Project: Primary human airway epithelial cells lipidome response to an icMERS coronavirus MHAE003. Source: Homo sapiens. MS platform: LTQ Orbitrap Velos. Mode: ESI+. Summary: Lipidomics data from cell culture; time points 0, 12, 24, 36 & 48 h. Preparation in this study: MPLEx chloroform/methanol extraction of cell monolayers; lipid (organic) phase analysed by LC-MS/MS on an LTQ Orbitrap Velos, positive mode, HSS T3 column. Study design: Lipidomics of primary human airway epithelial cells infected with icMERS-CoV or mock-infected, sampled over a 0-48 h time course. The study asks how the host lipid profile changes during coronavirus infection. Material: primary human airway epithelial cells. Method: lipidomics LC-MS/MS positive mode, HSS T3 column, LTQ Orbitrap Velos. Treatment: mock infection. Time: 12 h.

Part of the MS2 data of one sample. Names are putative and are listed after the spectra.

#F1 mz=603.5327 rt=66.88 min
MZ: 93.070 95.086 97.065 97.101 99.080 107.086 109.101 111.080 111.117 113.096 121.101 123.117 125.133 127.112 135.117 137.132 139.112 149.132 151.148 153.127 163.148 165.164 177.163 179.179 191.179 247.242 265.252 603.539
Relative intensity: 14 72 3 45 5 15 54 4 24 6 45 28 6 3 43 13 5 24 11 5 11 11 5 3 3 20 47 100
assignment: [C7H9+] [C7H11+] [C6H9O+] [C7H13+] [C6H11O+] [C8H11+] [C8H13+] [C7H11O+] [C8H15+] [C7H13O+] [C9H13+] [C9H15+] [C9H17+] [C8H15O+] [C10H15+] [C10H17+] [C9H15O+] [C11H17+] [C11H19+] [C10H17O+] [C12H19+] [C12H21+] [C13H21+] [C13H23+] [C14H23+] [C18H31+] [C18H33O+] [C39H71O4+ (precursor)]
#F2 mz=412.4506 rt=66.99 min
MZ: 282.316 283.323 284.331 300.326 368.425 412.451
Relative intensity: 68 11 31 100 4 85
assignment: [C19H40N+ (C8H18O lost)] - [C19H42N+ (C8H16O lost)] [C19H42NO+ (C8H16 lost)] - [C27H58NO+ (precursor)]
#F3 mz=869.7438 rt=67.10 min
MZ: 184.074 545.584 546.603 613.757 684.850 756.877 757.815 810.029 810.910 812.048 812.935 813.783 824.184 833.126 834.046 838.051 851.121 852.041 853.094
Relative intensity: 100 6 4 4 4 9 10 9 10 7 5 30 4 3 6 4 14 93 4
assignment: [C5H15NO4P+] - - - - - - - - - - - - - - - - - -

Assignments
F1 (603.5327): Composition C39H71O4+; not identified further. Class: Glycerolipids.
F2 (412.4506): C27H58NO+; most likely C27H58NO as [M]+. No structure assigned. Class: Organonitrogen compounds.
F3 (869.7438): sphingomyelin; SM 46:2;O2; C51H101N2O6P; [M+H]+. Only the total of carbons and double bonds is known.
